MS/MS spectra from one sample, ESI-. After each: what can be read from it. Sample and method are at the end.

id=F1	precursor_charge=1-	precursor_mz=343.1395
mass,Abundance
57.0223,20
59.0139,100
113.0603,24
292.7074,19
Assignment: Ion formula C16H23O8-; adduct and structure open. Estimated probability 0.90. tR 4.5 min. Energy setting: 30.
Peaks: 59.0139 C2H3O2-; 113.0603 C6H9O2-

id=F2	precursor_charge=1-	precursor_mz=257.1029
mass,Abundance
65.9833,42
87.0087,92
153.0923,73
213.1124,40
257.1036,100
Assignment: Ion formula C12H17O6-; adduct and structure open. Estimated probability 0.98. tR 4.5 min. Energy setting: 30.
Peaks: 87.0087 C3H3O3-; 153.0923 C9H13O2-; 213.1124 C11H17O4- (loss of CO2); 257.1036 C12H17O6- precursor

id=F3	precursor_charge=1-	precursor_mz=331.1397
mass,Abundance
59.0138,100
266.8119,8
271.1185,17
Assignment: Ion formula C15H23O8-; adduct and structure open. Estimated probability 0.99. tR 4.5 min. Energy setting: 30.
Peaks: 59.0138 C2H3O2-; 271.1185 C13H19O6- (loss of C2H4O2)

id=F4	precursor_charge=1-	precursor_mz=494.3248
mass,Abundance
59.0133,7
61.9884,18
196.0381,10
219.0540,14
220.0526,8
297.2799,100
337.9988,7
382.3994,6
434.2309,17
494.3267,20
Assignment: Fragments are those of a lysophosphatidylethanolamine. Mass fits LPE 19:0, C24H50NO7P, as [M-H]-. tR 4.5 min. Energy setting: 30.
Peaks: 59.0133 C2H3O2-; 196.0381 C5H11NO5P-; 297.2799 C19H37O2-; 494.3267 C24H49NO7P- precursor

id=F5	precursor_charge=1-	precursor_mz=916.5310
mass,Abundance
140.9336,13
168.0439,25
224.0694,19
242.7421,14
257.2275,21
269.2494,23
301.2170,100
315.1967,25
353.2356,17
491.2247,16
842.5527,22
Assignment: Ion formula C48H80NNaO12P-; adduct and structure open. This ion alone may not settle the call. Estimated probability 0.93. tR 4.5 min. Energy setting: 30.
Peaks: 257.2275 C19H29-; 269.2494 C17H33O2-; 301.2170 C20H29O2-; 315.1967 C20H27O3-; 353.2356 C23H31NO2-•

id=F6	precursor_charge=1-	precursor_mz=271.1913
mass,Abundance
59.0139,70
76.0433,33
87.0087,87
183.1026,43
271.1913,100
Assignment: Ion formula C15H27O4-; adduct and structure open. Estimated probability 0.99. tR 4.5 min. Energy setting: 30.
Peaks: 59.0139 C2H3O2-; 87.0087 C3H3O3-; 183.1026 C10H15O3- (loss of C5H12O); 271.1913 C15H27O4- precursor

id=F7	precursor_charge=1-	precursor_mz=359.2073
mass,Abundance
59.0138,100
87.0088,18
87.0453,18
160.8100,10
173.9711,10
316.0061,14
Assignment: Ion formula C18H31O7-; adduct and structure open. Estimated probability 0.98. tR 4.5 min. Energy setting: 30.
Peaks: 59.0138 C2H3O2-; 87.0088 C3H3O3-; 87.0453 C4H7O2-

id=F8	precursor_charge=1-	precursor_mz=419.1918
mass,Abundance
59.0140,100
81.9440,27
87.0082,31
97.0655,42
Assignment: Ion formula C19H31O10-; adduct and structure open. Estimated probability 0.95. tR 4.5 min. Energy setting: 30.
Peaks: 59.0140 C2H3O2-; 87.0082 C3H3O3-; 97.0655 C6H9O-

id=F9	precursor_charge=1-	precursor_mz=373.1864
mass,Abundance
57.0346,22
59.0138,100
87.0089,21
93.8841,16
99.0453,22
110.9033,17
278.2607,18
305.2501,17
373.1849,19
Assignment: Ion formula C18H29O8-; adduct and structure open. Estimated probability 0.98. tR 4.5 min. Energy setting: 30.
Peaks: 57.0346 C3H5O-; 59.0138 C2H3O2-; 87.0089 C3H3O3-; 99.0453 C5H7O2-; 373.1849 C18H29O8- precursor

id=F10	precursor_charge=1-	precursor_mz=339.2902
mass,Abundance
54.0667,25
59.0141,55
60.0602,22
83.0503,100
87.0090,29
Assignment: Ion formula C21H39O3-; adduct and structure open. Estimated probability 0.96. tR 4.5 min. Energy setting: 30.
Peaks: 59.0141 C2H3O2-; 83.0503 C5H7O-; 87.0090 C3H3O3-

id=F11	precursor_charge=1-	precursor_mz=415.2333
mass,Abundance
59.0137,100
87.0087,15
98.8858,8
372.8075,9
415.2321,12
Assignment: Ion formula C21H35O8-; adduct and structure open. Estimated probability 0.93. tR 4.5 min. Energy setting: 30.
Peaks: 59.0137 C2H3O2-; 87.0087 C3H3O3-; 415.2321 C21H35O8- precursor

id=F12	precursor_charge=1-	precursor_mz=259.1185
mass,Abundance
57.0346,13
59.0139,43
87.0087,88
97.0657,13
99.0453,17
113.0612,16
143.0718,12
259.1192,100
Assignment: Ion formula C12H19O6-; adduct and structure open. Estimated probability 1.00. tR 4.6 min. Energy setting: 30.
Peaks: 57.0346 C3H5O-; 59.0139 C2H3O2-; 87.0087 C3H3O3-; 97.0657 C6H9O-; 99.0453 C5H7O2-; 113.0612 C6H9O2-; 143.0718 C7H11O3-; 259.1192 C12H19O6- precursor

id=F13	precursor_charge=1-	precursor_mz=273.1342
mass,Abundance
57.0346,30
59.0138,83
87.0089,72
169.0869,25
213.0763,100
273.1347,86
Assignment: Ion formula C13H21O6-; adduct and structure open. Estimated probability 1.00. tR 4.6 min. Energy setting: 30.
Peaks: 57.0346 C3H5O-; 59.0138 C2H3O2-; 87.0089 C3H3O3-; 169.0869 C9H13O3-; 213.0763 C10H13O5- (loss of C3H8O); 273.1347 C13H21O6- precursor

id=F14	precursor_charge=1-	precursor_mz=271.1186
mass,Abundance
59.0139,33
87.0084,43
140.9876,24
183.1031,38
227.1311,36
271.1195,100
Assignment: Ion formula C13H19O6-; adduct and structure open. Estimated probability 0.99. tR 4.6 min. Energy setting: 30.
Peaks: 59.0139 C2H3O2-; 87.0084 C3H3O3-; 183.1031 C10H15O3- (loss of C3H4O3); 271.1195 C13H19O6- precursor

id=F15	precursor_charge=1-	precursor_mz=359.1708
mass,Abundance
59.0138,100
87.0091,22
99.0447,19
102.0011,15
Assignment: Ion formula C17H27O8-; adduct and structure open. Estimated probability 0.97. tR 4.6 min. Energy setting: 30.
Peaks: 59.0138 C2H3O2-; 87.0091 C3H3O3-; 99.0447 C5H7O2-

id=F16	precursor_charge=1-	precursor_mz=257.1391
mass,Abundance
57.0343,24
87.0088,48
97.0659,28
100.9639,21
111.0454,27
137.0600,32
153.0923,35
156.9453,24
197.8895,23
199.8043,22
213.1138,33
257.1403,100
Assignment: Ion formula C13H21O5-; adduct and structure open. Estimated probability 0.97. tR 4.6 min. Energy setting: 30.
Peaks: 57.0343 C3H5O-; 87.0088 C3H3O3-; 97.0659 C6H9O-; 111.0454 C6H7O2-; 137.0600 C8H9O2-; 153.0923 C9H13O2-; 213.1138 C11H17O4- (loss of C2H4O); 257.1403 C13H21O5- precursor

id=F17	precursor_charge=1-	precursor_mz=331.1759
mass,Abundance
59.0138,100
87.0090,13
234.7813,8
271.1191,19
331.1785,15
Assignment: Ion formula C16H27O7-; adduct and structure open. Estimated probability 0.98. tR 4.6 min. Energy setting: 30.
Peaks: 59.0138 C2H3O2-; 87.0090 C3H3O3-; 271.1191 C13H19O6- (loss of C3H8O); 331.1785 C16H27O7- precursor

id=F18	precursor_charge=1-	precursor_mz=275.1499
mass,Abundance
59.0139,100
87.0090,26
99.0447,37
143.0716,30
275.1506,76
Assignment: Ion formula C13H23O6-; adduct and structure open. Estimated probability 0.99. tR 4.6 min. Energy setting: 30.
Peaks: 59.0139 C2H3O2-; 87.0090 C3H3O3-; 99.0447 C5H7O2-; 143.0716 C7H11O3-; 275.1506 C13H23O6- precursor

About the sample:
Organism: Caenorhabditis elegans
Mass spectrometer: Thermo Orbitrap ID-X Tribrid
Preparation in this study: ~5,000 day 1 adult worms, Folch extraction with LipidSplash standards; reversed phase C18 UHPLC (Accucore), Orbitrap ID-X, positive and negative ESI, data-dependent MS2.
Material: whole worms (day 1 adults)
Genotype: wild type
Time: day 1 adult
Medium: NGM plates with OP50, 51 mM NaCl
Method: negative mode lipidomics, C18
Title: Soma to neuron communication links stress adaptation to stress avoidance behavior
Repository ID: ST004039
